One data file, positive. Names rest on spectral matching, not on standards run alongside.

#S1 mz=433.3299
strong (>30%): 255.210 [C19H27+] 273.221 [C19H29O+] 415.320 [C27H43O3+]
medium (5-30%): 85.065 [C5H9O+] 113.059 [C6H9O2+] 123.044 [C7H7O2+] 147.117 [C11H15+] 159.116 [C12H15+] 161.132 [C12H17+] 256.214 274.224 357.278 [C24H37O2+] 414.292 416.323 433.331 [C27H45O4+ (precursor)]
weak (<5%): 95.085 [C7H11+] 119.085 [C9H11+] 373.236
Ion C27H45O4+, likely [M+H]+ of C27H44O4; structure open. (p = 0.96). Retention time: 7.0 min.

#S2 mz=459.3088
strong (>30%): 167.070 [C9H11O3+] 441.298 [C28H41O4+]
medium (5-30%): 69.070 [C5H9+] 71.085 [C5H11+] 81.070 [C6H9+] 83.085 [C6H11+] 89.060 95.085 [C7H11+] 109.101 [C8H13+] 111.080 [C7H11O+] 121.065 [C8H9O+] 121.101 139.075 [C8H11O2+] 147.117 [C11H15+] 149.132 [C11H17+] 249.148 [C15H21O3+] 413.304 [C27H41O3+] 459.308 [C28H43O5+ (precursor)]
Ion formula C28H43O5+; adduct and structure open. (p = 1.00). Retention time: 7.0 min.

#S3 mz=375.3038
strong (>30%): 69.070 [C5H9+] 249.163 [C19H21+] 375.303 [C28H39+ (precursor)]
medium (5-30%): 57.070 [C4H9+] 83.085 [C6H11+] 157.101 [C12H13+] 195.116 [C15H15+] 209.132 [C16H17+] 223.148 [C17H19+] 235.148 [C18H19+] 250.170 [C19H22+•] 251.178 [C19H23+]
weak (<5%): 81.070 [C6H9+] 95.085 [C7H11+] 109.101 [C8H13+] 197.132 [C15H17+] 211.148 [C16H19+] 221.132 [C17H17+]
Ion formula C28H39+; adduct and structure open. (p = 1.00). Retention time: 7.0 min.

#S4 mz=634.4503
strong (>30%): 71.085 [C5H11+ (*CCCCC)] 89.060 [C4H9O2+ (*CCOCCO)] 133.086 [C6H13O3+ (*CCOCCOCCO)] 291.231 [C19H31O2+ (*CCOCCOc1ccc(CCCCCCCCC)cc1)]
medium (5-30%): 57.070 [C4H9+ (*CCCC)] 85.101 [C6H13+ (*CCCCCC)] 87.044 [C4H7O2+] 121.065 [C8H9O+] 131.070 [C6H11O3+] 147.080 [C10H11O+] 165.091 [C10H13O2+] 177.112 [C8H17O4+ (*CCOCCOCCOCCO)] 209.117 [C12H17O3+] 247.205 [C17H27O+ (*CCOc1ccc(CCCCCCCCC)cc1)] 335.258 [C21H35O3+ (*CCOCCOCCOc1ccc(CCCCCCCCC)cc1)] 617.424 [C33H61O10+] 634.453 [C33H64NO10+ (precursor)]
weak (<5%): 130.086
Neutral formula C33H60O10 ([M+NH4]+); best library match Nonoxynol-9, SMILES CCCCCCCCCc1ccc(OCCOCCOCCOCCOCCOCCOCCOCCOCCO)cc1. Retention time: 7.0 min.

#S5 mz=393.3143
strong (>30%): 69.070 [C5H9+] 83.085 [C6H11+] 249.163 [C19H21+] 375.304 [C28H39+] 393.314 [C28H41O+ (precursor)]
medium (5-30%): 57.070 [C4H9+] 81.070 [C6H9+] 95.085 [C7H11+] 109.101 [C8H13+] 125.132 [C9H17+] 157.101 [C12H13+] 175.111 [C12H15O+] 209.132 [C16H17+] 250.170 251.179 [C19H23+] 267.174 [C19H23O+] 291.210 [C22H27+] 376.307
Ion formula C28H41O+; adduct and structure open. (p = 0.97). Retention time: 7.0 min.

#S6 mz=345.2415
strong (>30%): 95.049 [C6H7O+] 109.101 [C8H13+] 123.044 [C7H7O2+] 135.117 [C10H15+] 155.070 [C8H11O3+] 189.163 [C14H21+] 191.179 [C14H23+] 295.205 [C21H27O+] 345.241 [C22H33O3+ (precursor)]
medium (5-30%): 67.054 [C5H7+] 81.070 [C6H9+] 95.085 [C7H11+] 107.085 [C8H11+] 121.101 125.059 [C7H9O2+] 235.131 313.216 [C21H29O2+] 327.231 [C22H31O2+]
Ion formula C22H33O3+; adduct and structure open. Likely class: Prenol lipids. (p = 1.00). Retention time: 7.1 min.

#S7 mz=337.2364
strong (>30%): 235.169 [C15H23O2+]
medium (5-30%): 57.070 [C4H9+] 81.070 [C6H9+] 85.065 [C5H9O+] 95.085 [C7H11+] 182.081 196.112 236.172 319.226 [C20H31O3+] 337.237 [C20H33O4+ (precursor)]
weak (<5%): 67.054 [C5H7+] 69.070 109.065 296.258
Ion formula C20H33O4+; adduct and structure open. (p = 0.99). Retention time: 7.1 min.

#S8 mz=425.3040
strong (>30%): 69.070 [C5H9+] 81.070 [C6H9+] 83.085 [C6H11+] 95.085 [C7H11+] 109.101 [C8H13+] 123.117 [C9H15+] 173.096 [C12H13O+] 407.294 [C28H39O2+] 425.305 [C28H41O3+ (precursor)]
medium (5-30%): 57.070 [C4H9+] 71.049 [C4H7O+] 93.070 [C7H9+] 107.085 [C8H11+] 135.116 [C10H15+] 197.132 [C15H17+] 225.127 [C16H17O+] 239.142 [C17H19O+] 283.168 [C19H23O2+]
Ion formula C28H41O3+; adduct and structure open. (p = 1.00). Retention time: 7.1 min.

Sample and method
Organism or sample type: Alternaria
Acquired on: Q Exactive
Preparation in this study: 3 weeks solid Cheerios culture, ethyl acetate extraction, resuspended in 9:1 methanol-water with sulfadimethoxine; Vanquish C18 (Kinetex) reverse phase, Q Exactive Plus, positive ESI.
Material: fungal culture extract
Time: 3 weeks
Method: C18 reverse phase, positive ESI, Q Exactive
Extract: ethyl acetate
Title: Chemical and Genetic Fungal Diversity
